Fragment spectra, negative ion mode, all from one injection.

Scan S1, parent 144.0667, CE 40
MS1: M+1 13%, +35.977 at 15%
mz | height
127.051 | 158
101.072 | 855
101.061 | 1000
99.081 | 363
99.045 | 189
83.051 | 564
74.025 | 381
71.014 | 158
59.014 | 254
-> C6H10NO3-; most likely C6H11NO3 as [M-H]-. No structure assigned. (p = 0.90). It comes off at 8.5 min.
Assigned peaks: m/z 59.014 C2H3O2- (loss of C4H7NO); m/z 71.014 C3H3O2- (loss of C3H7NO); m/z 74.025 C2H4NO2- (loss of C4H6O); m/z 83.051 C5H7O- (loss of CH3NO2); m/z 99.045 C5H7O2- (loss of CH3NO); m/z 101.061 C5H9O2- (loss of HNCO)

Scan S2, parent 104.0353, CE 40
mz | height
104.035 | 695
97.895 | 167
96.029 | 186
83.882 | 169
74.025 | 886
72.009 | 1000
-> C3H6NO3-; most likely C3H7NO3 as [M-H]-. No structure assigned. (p = 0.98). It comes off at 8.7 min.
Assigned peaks: m/z 72.009 C2H2NO2- (loss of CH4O); m/z 74.025 C2H4NO2- (loss of CH2O); m/z 104.035 C3H6NO3- (precursor)
Chance of each structure for C3H7NO3 [M-H]-: SERINE, NC(CO)C(=O)O: 0.48; 1-amino-1,3-dihydroxypropan-2-one, NC(O)C(=O)CO: 0.10; 2,3-dihydroxypropanamide, NC(=O)C(O)CO: 0.09; something else: 0.33

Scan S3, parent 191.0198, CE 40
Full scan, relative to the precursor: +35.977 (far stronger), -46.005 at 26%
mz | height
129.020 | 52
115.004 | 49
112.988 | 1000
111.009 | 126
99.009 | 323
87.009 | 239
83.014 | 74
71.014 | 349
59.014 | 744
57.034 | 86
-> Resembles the [M-H]- spectrum of Glucono-1,5-lactone (O=C1OC(CO)C(O)C(O)C1O, m/z 177.0405); the precursor differs by +O -H2. Ion C6H7O7-, neutral C6H8O7. Treat the relationship as a lead only. It comes off at 8.8 min.
Assigned peaks: m/z 57.034 C3H5O-; m/z 59.014 C2H3O2-; m/z 71.014 C3H3O2-; m/z 83.014 C4H3O2-; m/z 87.009 C3H3O3-; m/z 99.009 C4H3O3- (loss of C2H4O4); m/z 111.009 C5H3O3- (loss of CH4O4); m/z 112.988 C4HO4- (loss of C2H6O3); m/z 115.004 C4H3O4- (loss of C2H4O3)

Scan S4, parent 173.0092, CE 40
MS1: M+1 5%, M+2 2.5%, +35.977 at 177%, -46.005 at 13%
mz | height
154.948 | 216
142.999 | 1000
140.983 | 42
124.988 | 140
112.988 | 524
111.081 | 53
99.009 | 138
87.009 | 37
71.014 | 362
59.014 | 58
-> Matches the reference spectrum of Dehydroascorbic acid. Formula C6H6O6, ion [M-H]-, structure O=C1OC(C(O)CO)C(=O)C1=O. Class: Organoheterocyclic compounds > Lactones. It comes off at 8.9 min.
Assigned peaks: m/z 59.014 C2H3O2- acetate or sugar cross-ring ion; m/z 71.014 C3H3O2-; m/z 87.009 C3H3O3- (loss of C3H2O3); m/z 99.009 C4H3O3- (loss of C2H2O3); m/z 112.988 C4HO4- from *C1OC(=O)C(=O)C1=O; m/z 142.999 C5H3O5- (loss of CH2O)

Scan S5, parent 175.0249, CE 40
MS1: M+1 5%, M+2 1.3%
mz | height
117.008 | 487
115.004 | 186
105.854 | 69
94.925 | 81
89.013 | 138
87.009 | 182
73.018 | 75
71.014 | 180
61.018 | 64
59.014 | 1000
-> Composition C6H7O6-; not identified further. (p = 1.00). It comes off at 8.9 min.
Assigned peaks: m/z 59.014 C2H3O2-; m/z 71.014 C3H3O2-; m/z 87.009 C3H3O3- (loss of C3H4O3); m/z 115.004 C4H3O4- (loss of C2H4O2)

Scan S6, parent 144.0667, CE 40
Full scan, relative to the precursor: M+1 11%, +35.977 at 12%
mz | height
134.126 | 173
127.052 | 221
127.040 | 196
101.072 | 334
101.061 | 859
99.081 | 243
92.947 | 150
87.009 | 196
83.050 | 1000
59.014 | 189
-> Composition C6H10NO3-; not identified further. (p = 0.99). It comes off at 9.5 min.
Assigned peaks: m/z 59.014 C2H3O2- (loss of C4H7NO); m/z 83.050 C5H7O- (loss of CH3NO2); m/z 87.009 C3H3O3- (loss of C3H7N); m/z 101.061 C5H9O2- (loss of HNCO); m/z 127.040 C6H7O3- (loss of NH3)

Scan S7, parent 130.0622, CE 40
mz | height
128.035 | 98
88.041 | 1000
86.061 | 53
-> C4H8N3O2-; most likely C4H9N3O2 as [M-H]-. No structure assigned. (p = 0.93). It comes off at 9.6 min.
Assigned peaks: m/z 88.041 C3H6NO2- (loss of CH2N2)
Chance of each structure for C4H9N3O2 [M-H]-: Creatine, CN(CC(=O)O)C(=N)N: 0.34; something else: 0.66

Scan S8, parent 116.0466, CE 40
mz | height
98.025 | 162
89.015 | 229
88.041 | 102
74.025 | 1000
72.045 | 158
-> C3H6N3O2-; most likely C3H7N3O2 as [M-H]-. No structure assigned. Likely class: Carboxylic acids and derivatives. (p = 0.97). It comes off at 9.8 min.
Assigned peaks: m/z 74.025 C2H4NO2- (loss of CH2N2)

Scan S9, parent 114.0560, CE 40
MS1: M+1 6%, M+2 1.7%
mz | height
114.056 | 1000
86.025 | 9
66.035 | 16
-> [M-H]- of C5H9NO2: Proline, O=C(O)C1CCCN1, or an isomer much like it. Likely class: Carboxylic acids and derivatives. (p = 0.95). It comes off at 9.9 min.
Assigned peaks: m/z 66.035 C4H4N- (loss of CH4O2); m/z 86.025 C3H4NO2- (loss of C2H4); m/z 114.056 C5H8NO2- (precursor)
Chance of each structure for C5H9NO2 [M-H]-: Proline, O=C(O)C1CCCN1: 0.48; something else: 0.52

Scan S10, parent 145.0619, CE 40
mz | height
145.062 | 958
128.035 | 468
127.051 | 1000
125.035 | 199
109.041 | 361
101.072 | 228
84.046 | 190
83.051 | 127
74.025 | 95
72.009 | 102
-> C5H10N2O3, seen as [M-H]-. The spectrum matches Glutamine, NC(=O)CCC(N)C(=O)O (MSI level 2). Could also be Ala-gly (CC(N)C(=O)NCC(=O)O). Compound class: Organic acids and derivatives > Carboxylic acids and derivatives. It comes off at 10.3 min.
Assigned peaks: m/z 72.009 C2H2NO2- (loss of C3H7NO); m/z 74.025 C2H4NO2- (loss of C3H5NO); m/z 84.046 C4H6NO- (loss of CH3NO2); m/z 101.072 C4H9N2O- (loss of CO2); m/z 109.041 C5H5N2O- (loss of 2 H2O); m/z 127.051 C5H7N2O2- (loss of H2O); m/z 128.035 C5H6NO3- (loss of NH3); m/z 145.062 C5H9N2O3- (precursor)

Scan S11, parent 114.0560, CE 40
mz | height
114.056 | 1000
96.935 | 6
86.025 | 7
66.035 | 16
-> C5H8NO2-; most likely C5H9NO2 as [M-H]-. No structure assigned. (p = 0.91). It comes off at 10.5 min.
Assigned peaks: m/z 66.035 C4H4N- (loss of CH4O2); m/z 86.025 C3H4NO2- (loss of C2H4); m/z 114.056 C5H8NO2- (precursor)
Chance of each structure for C5H9NO2 [M-H]-: Pleurocybellaziridin, CC1(C)NC1C(=O)O: 0.12; N-Allylglycine, C=CCNCC(=O)O: 0.03; something else: 0.85

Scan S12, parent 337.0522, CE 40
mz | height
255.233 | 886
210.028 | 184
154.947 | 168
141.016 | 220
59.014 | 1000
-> Unknown. It comes off at 11.0 min.

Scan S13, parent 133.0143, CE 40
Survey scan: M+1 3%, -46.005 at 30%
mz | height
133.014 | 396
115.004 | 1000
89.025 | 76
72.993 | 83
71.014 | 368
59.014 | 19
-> Composition C4H5O5-; not identified further. Likely class: Hydroxy acids and derivatives. (p = 1.00). It comes off at 11.2 min.
Assigned peaks: m/z 71.014 C3H3O2- (loss of CH2O3); m/z 72.993 C2HO3- (loss of C2H4O2); m/z 89.025 C3H5O3- (loss of CO2); m/z 115.004 C4H3O4- (loss of H2O); m/z 133.014 C4H5O5- (precursor)

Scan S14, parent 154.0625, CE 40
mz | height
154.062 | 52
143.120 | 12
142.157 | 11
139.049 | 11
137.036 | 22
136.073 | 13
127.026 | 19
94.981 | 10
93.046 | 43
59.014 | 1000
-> [M-H]- of C6H9N3O2: histidine, NC(Cc1c[nH]cn1)C(=O)O, or an isomer much like it. Likely class: Carboxylic acids and derivatives. (p = 0.96). It comes off at 11.4 min.
Assigned peaks: m/z 59.014 C2H3O2- (loss of C4H5N3); m/z 93.046 C5H5N2- (loss of CH3NO2); m/z 154.062 C6H8N3O2- (precursor)
Chance of each structure for C6H9N3O2 [M-H]-: histidine, NC(Cc1c[nH]cn1)C(=O)O: 0.48; something else: 0.52

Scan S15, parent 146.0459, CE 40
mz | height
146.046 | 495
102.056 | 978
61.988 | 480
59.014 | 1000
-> Composition C5H8NO4-; not identified further. (p = 1.00). It comes off at 11.5 min.
Assigned peaks: m/z 59.014 C2H3O2- (loss of C3H5NO2); m/z 102.056 C4H8NO2- (loss of CO2); m/z 146.046 C5H8NO4- (precursor)

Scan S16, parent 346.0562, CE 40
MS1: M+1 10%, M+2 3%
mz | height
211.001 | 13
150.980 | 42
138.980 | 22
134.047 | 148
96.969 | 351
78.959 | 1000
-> C10H14N5O7P, seen as [M-H]-. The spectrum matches adenosine 5'-monophosphate, C1(COP(=O)(O)O)OC(n2cnc3c(N)ncnc32)C(O)C1O (MSI level 2). The spectrum does not separate it from 2'-Deoxyguanosine 5'-monophosphate (Nc1nc(=O)c2ncn(C3CC(O)C(COP(=O)(O)O)O3)c2[nH]1). Class: Nucleosides, nucleotides, and analogues > Purine nucleotides. It comes off at 11.5 min.
Assigned peaks: m/z 78.959 O3P-; m/z 96.969 H2O4P-; m/z 134.047 C5H4N5-; m/z 138.980 C2H4O5P-; m/z 150.980 C3H4O5P-; m/z 211.001 C5H8O7P-

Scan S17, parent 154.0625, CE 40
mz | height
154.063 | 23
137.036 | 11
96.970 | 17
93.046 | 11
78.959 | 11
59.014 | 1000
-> [M-H]- of C6H9N3O2: histidine, NC(Cc1c[nH]cn1)C(=O)O, or an isomer much like it. Likely class: Carboxylic acids and derivatives. (p = 0.96). It comes off at 12.0 min.
Assigned peaks: m/z 59.014 C2H3O2- (loss of C4H5N3); m/z 154.063 C6H8N3O2- (precursor)
Chance of each structure for C6H9N3O2 [M-H]-: histidine, NC(Cc1c[nH]cn1)C(=O)O: 0.48; something else: 0.52

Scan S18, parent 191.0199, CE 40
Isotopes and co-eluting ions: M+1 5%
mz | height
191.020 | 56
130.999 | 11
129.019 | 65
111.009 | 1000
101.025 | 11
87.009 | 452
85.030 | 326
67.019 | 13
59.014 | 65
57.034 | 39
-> [M-H]- of Citric acid (C6H8O7); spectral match. O=C(O)CC(O)(CC(=O)O)C(=O)O. Belongs to Carboxylic acids and derivatives. It comes off at 12.0 min.
Assigned peaks: m/z 57.034 C3H5O-; m/z 59.014 C2H3O2- acetate or sugar cross-ring ion; m/z 67.019 C4H3O-; m/z 85.030 C4H5O2-; m/z 87.009 C3H3O3-; m/z 111.009 C5H3O3- (loss of CH4O4); m/z 129.019 C5H5O4- (loss of CH2O3); m/z 191.020 C6H7O7- (precursor)

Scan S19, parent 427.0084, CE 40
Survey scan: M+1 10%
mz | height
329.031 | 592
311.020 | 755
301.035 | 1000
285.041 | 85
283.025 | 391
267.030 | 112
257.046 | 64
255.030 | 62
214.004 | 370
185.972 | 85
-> No confident match or formula. It comes off at 12.0 min.

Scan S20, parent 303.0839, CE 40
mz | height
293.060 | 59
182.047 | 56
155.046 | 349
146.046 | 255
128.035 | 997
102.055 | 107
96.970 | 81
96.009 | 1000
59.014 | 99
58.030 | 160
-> spaglumic acid, C11H16N2O8, [M-H]-, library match (level 2). SMILES C(C)(=O)NC(CC(=O)O)C(=O)NC(CCC(=O)O)C(=O)O. Belongs to Organic acids and derivatives / Carboxylic acids and derivatives. It comes off at 12.1 min.
Assigned peaks: m/z 58.030 C2H4NO-; m/z 59.014 C2H3O2- acetate or sugar cross-ring ion; m/z 96.009 C4H2NO2-; m/z 102.055 C4H8NO2-; m/z 128.035 C5H6NO3- from *C(CC(=O)O)NC(C)=O; m/z 146.046 C5H8NO4- from *NC(CCC(=O)O)C(=O)O; m/z 155.046 C6H7N2O3-

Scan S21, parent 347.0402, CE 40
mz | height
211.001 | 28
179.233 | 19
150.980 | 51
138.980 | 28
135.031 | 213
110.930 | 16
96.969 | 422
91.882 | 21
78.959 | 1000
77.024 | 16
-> [M-H]- of Inosine-5'-monophosphate (C10H13N4O8P); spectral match. O=c1[nH]cnc2c1ncn2C1OC(COP(=O)(O)O)C(O)C1O. (Nucleosides, nucleotides, and analogues / Purine nucleotides). It comes off at 12.1 min.
Assigned peaks: m/z 78.959 O3P- metaphosphate; m/z 96.969 H2O4P- dihydrogen phosphate; m/z 135.031 C5H3N4O- from *n1cnc2c(=O)[nH]cnc21; m/z 138.980 C2H4O5P-; m/z 150.980 C3H4O5P-; m/z 211.001 C5H8O7P- from *C1OC(COP(=O)(O)O)C(O)C1O

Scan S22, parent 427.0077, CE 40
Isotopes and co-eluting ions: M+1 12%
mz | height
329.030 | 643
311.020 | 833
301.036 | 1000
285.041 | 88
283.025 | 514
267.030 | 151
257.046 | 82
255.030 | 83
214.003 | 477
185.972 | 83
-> Not annotated. It comes off at 12.2 min.

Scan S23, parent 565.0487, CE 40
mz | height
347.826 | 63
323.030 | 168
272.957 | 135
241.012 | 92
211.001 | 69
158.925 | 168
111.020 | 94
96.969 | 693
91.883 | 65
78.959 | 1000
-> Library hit: Uridine diphosphate glucose; C15H24N2O17P2; [M-H]-; O=c1ccn(C2OC(COP(=O)(O)OP(=O)(O)OC3OC(CO)C(O)C(O)C3O)C(O)C2O)c(=O)[nH]1. Regioisomers cannot be ruled out by MS2. Belongs to Nucleosides, nucleotides, and analogues > Pyrimidine nucleotides. It comes off at 12.3 min.
Assigned peaks: m/z 78.959 O3P-; m/z 96.969 H2O4P-; m/z 111.020 C4H3N2O2-; m/z 211.001 C5H8O7P-; m/z 241.012 C6H10O8P-; m/z 323.030 C7H17O10P2-

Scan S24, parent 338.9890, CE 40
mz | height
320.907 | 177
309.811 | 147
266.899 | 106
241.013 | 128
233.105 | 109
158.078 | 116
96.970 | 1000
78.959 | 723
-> C6H13O12P2-; most likely C6H14O12P2 as [M-H]-. No structure assigned. Likely class: Organooxygen compounds. (p = 0.95). It comes off at 12.4 min.
Assigned peaks: m/z 78.959 O3P-; m/z 96.970 H2O4P-
Chance of each structure for C6H14O12P2 [M-H]-: Fosfructose, O=P(O)(O)OCC1OC(O)(COP(=O)(O)O)C(O)C1O: 0.30; 1,6-di-O-phosphono-fructose, O=C(COP(=O)(O)O)C(O)C(O)C(O)COP(=O)(O)O: 0.14; Fructose 2,6-bisphosphate, O=P(O)(O)OCC1OC(CO)(OP(=O)(O)O)C(O)C1O: 0.13; something else: 0.43

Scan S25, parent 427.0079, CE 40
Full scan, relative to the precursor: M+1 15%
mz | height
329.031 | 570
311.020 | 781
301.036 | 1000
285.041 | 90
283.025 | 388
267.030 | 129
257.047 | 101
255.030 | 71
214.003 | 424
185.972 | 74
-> Unassigned. It comes off at 12.4 min.

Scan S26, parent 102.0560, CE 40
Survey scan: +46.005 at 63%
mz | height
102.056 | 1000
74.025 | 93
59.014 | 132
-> C4H8NO2-; most likely C4H9NO2 as [M-H]-. No structure assigned. (p = 0.97). It comes off at 13.0 min.
Assigned peaks: m/z 59.014 C2H3O2- (loss of C2H5N); m/z 74.025 C2H4NO2- (loss of C2H4); m/z 102.056 C4H8NO2- (precursor)

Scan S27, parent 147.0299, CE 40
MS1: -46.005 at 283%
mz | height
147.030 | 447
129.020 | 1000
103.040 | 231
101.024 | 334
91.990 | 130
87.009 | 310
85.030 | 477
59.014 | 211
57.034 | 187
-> Composition C5H7O5-; not identified further. Likely class: Fatty Acyls. (p = 1.00). It comes off at 13.0 min.
Assigned peaks: m/z 57.034 C3H5O- (loss of C2H2O4); m/z 59.014 C2H3O2- (loss of C3H4O3); m/z 85.030 C4H5O2- (loss of CH2O3); m/z 87.009 C3H3O3- (loss of C2H4O2); m/z 101.024 C4H5O3- (loss of CH2O2); m/z 103.040 C4H7O3- (loss of CO2); m/z 129.020 C5H5O4- (loss of H2O); m/z 147.030 C5H7O5- (precursor)

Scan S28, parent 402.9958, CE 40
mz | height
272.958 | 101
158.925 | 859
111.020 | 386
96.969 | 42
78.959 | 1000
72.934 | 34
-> Best structure, with high confidence: Uridine 5'-diphosphate, O=c1ccn(C2OC(COP(=O)(O)OP(=O)(O)O)C(O)C2O)c(=O)[nH]1 (C9H14N2O12P2, [M-H]-). Likely class: Pyrimidine nucleotides. (p = 0.90). It comes off at 13.2 min.
Assigned peaks: m/z 78.959 O3P- metaphosphate; m/z 96.969 H2O4P- dihydrogen phosphate; m/z 111.020 C4H3N2O2- from *n1ccc(=O)[nH]c1=O; m/z 272.958 C5H7O9P2-
Chance of each structure for C9H14N2O12P2 [M-H]-: Uridine 5'-diphosphate, O=c1ccn(C2OC(COP(=O)(O)OP(=O)(O)O)C(O)C2O)c(=O)[nH]1: 0.90; something else: 0.10

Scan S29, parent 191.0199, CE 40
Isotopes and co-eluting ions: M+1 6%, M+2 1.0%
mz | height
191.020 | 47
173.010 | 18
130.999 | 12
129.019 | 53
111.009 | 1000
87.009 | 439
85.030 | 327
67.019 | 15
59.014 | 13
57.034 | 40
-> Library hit: Citric acid; C6H8O7; [M-H]-; OC(CC(=O)O)(CC(=O)O)C(=O)O. Class: Carboxylic acids and derivatives. It comes off at 13.4 min.
Assigned peaks: m/z 57.034 C3H5O-; m/z 85.030 C4H5O2-; m/z 87.009 C3H3O3-; m/z 111.009 C5H3O3- (loss of CH4O4); m/z 129.019 C5H5O4- (loss of CH2O3); m/z 130.999 C4H3O5- from *C(O)(CC(=O)O)C(=O)O; m/z 173.010 C6H5O6- (loss of H2O); m/z 191.020 C6H7O7- (precursor)

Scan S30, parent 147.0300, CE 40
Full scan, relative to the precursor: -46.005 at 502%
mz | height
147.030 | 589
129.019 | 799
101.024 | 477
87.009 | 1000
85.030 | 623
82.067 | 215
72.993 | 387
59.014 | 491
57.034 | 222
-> [M-H]- of C5H8O5. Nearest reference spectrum Citramalic acid, CC(O)(CC(=O)O)C(=O)O; the fit is partial, so an isomer is as likely. Could also be 3-Hydroxyglutaric acid (O=C(O)CC(O)CC(=O)O). Compound class: Lipids and lipid-like molecules > Fatty Acyls. It comes off at 13.8 min.
Assigned peaks: m/z 57.034 C3H5O- (loss of C2H2O4); m/z 59.014 C2H3O2- (loss of C3H4O3); m/z 85.030 C4H5O2- (loss of CH2O3); m/z 87.009 C3H3O3- (loss of C2H4O2); m/z 101.024 C4H5O3- (loss of CH2O2); m/z 129.019 C5H5O4- (loss of H2O); m/z 147.030 C5H7O5- (precursor)

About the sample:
Organism or sample type: Homo sapiens
Instrument: Thermo Q Exactive Plus Orbitrap
Study design: Metabolomics of myeloid cells isolated from glioblastoma patients, comparing tumor-infiltrating cells with peripheral blood cells. The study examines the creatine pathway in tumor-associated myeloid cells.
Clinical group: glioblastoma
Material: tumor-infiltrating myeloid cells
Sample metadata: chromatography: HILIC; Water''s Xbridge amide (100 x 3mm, 3.5 um); treatment: Tumor
Project: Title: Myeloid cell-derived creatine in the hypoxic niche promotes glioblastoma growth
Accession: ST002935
